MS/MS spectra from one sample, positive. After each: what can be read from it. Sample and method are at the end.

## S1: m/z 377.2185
189.1135 [100] <C9H17O4+>
171.1023 [74] <C9H15O3+>
125.0970 [33] <C8H13O+>
97.1014 [17] <C7H13+>
83.0858 [10] <C6H11+>
190.1168 [10]
172.1058 [6]
107.0855 [6] <C8H11+>
-> The ion is C18H33O8+. Class: Fatty Acyls. Confidence 1.00. Observed at 179 s.

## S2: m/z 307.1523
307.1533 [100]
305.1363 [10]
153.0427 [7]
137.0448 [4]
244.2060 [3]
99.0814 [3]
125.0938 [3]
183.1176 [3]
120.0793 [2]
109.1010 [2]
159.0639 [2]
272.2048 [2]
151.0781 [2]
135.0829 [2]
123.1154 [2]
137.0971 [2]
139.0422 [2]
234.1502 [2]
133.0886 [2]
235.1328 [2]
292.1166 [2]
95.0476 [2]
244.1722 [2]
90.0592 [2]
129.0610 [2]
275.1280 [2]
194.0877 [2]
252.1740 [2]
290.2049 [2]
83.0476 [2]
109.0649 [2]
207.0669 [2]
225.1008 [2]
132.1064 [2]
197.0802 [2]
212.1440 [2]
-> No confident match or formula. Observed at 181 s.

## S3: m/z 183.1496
156.1390 [100] <C9H18NO+>
183.1497 [21] <C10H19N2O+ (precursor)>
157.1437 [14]
141.9609 [6]
159.9721 [6]
85.0655 [5] <C5H9O+>
99.0442 [4]
-> C10H19N2O+; most likely C10H18N2O as [M+H]+. No structure assigned. Confidence 0.92. Observed at 190 s.
Possible structures for C10H18N2O [M+H]+ (probability): 2-methyl-2-(oxolan-2-ylmethylamino)butanenitrile, CCC(C)(C#N)NCC1CCCO1 (4%); 2-(oxolan-2-ylmethylamino)pentanenitrile, CCCC(C#N)NCC1CCCO1 (3%); CN(CC1CCCO1)C(C)(C)C#N (3%); something else (90%)

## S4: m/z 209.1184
149.0605 [100] <C9H9O2+>
105.0334 [47] <C7H5O+>
163.1131 [46] <C11H15O+>
135.1165 [18] <C10H15+>
93.0697 [13] <C7H9+>
145.1020 [13] <C11H13+>
95.0868 [11] <C7H11+>
133.1035 [10]
81.0702 [7] <C6H9+>
95.0496 [7] <C6H7O+>
99.0448 [6] <C5H7O2+>
79.0533 [6] <C6H7+>
107.0857 [6] <C8H11+>
83.0508 [6]
83.0841 [5]
181.1272 [5]
119.0891 [4]
-> C12H17O3+; most likely C12H16O3 as [M+H]+. No structure assigned. Confidence 0.91. Observed at 195 s.

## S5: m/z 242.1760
242.1756 [100] <C13H24NO3+ (precursor)>
224.1648 [30] <C13H22NO2+>
81.0690 [6] <C6H9+>
109.1017 [5] <C8H13+>
135.1171 [5] <C10H15+>
88.0758 [4] <C4H10NO+>
119.0845 [4] <C9H11+>
86.0604 [4] <C4H8NO+>
94.0663 [3] <C6H8N+>
110.0610 [3] <C6H8NO+>
214.1825 [3] <C12H24NO2+>
145.0674 [3]
225.1668 [3]
154.1275 [3]
98.0629 [3]
121.0984 [3]
163.1136 [3] <C11H15O+>
95.0840 [3]
174.0668 [2]
227.1307 [2]
172.1360 [2]
132.9743 [2]
150.0249 [2]
97.9710 [2]
164.1500 [2]
208.0551 [2]
108.0812 [2] <C7H10N+>
114.0546 [2] <C5H8NO2+>
162.1276 [2] <C11H16N+>
99.1146 [2]
123.0813 [2] <C8H11O+>
177.1686 [2]
191.1402 [2]
132.0574 [2]
85.0269 [2]
163.1437 [2]
-> C13H24NO3+; most likely C13H23NO3 as [M+H]+. No structure assigned. Confidence 0.71. Observed at 197 s.

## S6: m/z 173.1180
155.1079 [100] <C9H15O2+>
95.0853 [16] <C7H11+>
109.1024 [13] <C8H13+>
137.0967 [13] <C9H13O+>
119.0856 [12]
156.1124 [6]
85.0288 [6]
99.0809 [5]
-> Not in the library, but it fragments like delta-Decalactone (CCCCCC1CCCC(=O)O1) offset by +1.9793 = +O -CH2. 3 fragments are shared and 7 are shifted. That gives C9H16O3 ([M+H]+). The scaffold is a hypothesis. Observed at 200 s.

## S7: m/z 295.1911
209.1186 [100] <C12H17O3+>
107.0850 [18] <C8H11+>
125.0607 [17] <C7H9O2+>
277.1777 [17]
123.0800 [16] <C8H11O+>
127.1138 [15]
197.1176 [15] <C11H17O3+>
295.1899 [15] <C17H27O4+ (precursor)>
95.0832 [14]
160.9939 [14]
163.1138 [14]
179.1395 [13]
155.1113 [13]
79.0552 [12] <C6H7+>
220.0847 [12]
293.2068 [11]
81.0708 [11] <C6H9+>
109.1017 [11] <C8H13+>
293.1727 [10]
193.1580 [10] <C13H21O+>
210.1167 [9]
119.0849 [9] <C9H11+>
145.1034 [9]
275.1976 [9]
123.0455 [8] <C7H7O2+>
113.0985 [8]
126.0545 [8]
232.1775 [8]
181.1246 [8]
247.0859 [8]
157.1066 [8]
191.1069 [7] <C12H15O2+>
259.1767 [7]
198.1304 [7]
217.1173 [7]
152.1466 [7]
-> The ion is C17H27O4+. Confidence 0.92. Observed at 201 s.
Possible structures for C17H26O4 [M+H]+ (probability): Phytuberin, CC(=O)OC(C)(C)C1CCC2(C)COC3(C)C=COC23C1 (14%); O=C(O)C=CCC=CCC1COCC1COC1CCCC1 (6%); something else (80%)

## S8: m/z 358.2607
358.2612 [100] <C19H36NO5+ (precursor)>
95.0852 [25] <C7H11+>
81.0696 [22] <C6H9+>
155.1442 [20] <C10H19O+>
137.1317 [11] <C10H17+>
163.0754 [10] <C10H11O2+>
85.0301 [7] <C4H5O2+>
105.0325 [5] <C7H5O+>
156.1488 [5]
155.1065 [4] <C9H15O2+>
299.1845 [3] <C16H27O5+>
82.0740 [3]
356.2746 [3]
260.1600 [3]
247.0904 [2]
91.0532 [2] <C7H7+>
333.1508 [2]
121.1033 [2]
145.0536 [2]
182.1095 [2]
276.7159 [2]
133.1057 [2]
146.1073 [2]
201.1090 [2]
144.0809 [2] <C10H10N+>
99.0822 [2]
181.1243 [2] <C11H17O2+>
79.0500 [2]
154.0311 [2]
189.0817 [2]
255.1730 [2] <C18H23O+>
93.0705 [2] <C7H9+>
205.0925 [2]
263.1732 [2]
340.7534 [2]
100.0473 [2]
-> The ion is C19H36NO5+. Confidence 1.00. Observed at 204 s.

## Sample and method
Sample origin: Homo sapiens
MS platform: maXis
Clinical group: rotavirus vaccine non-responder
Material: stool
Recent antibiotic use: <1 month
Extract: ethanol extraction
Dataset: CMI - UVA Fecal Metabolomics 10.11.2018
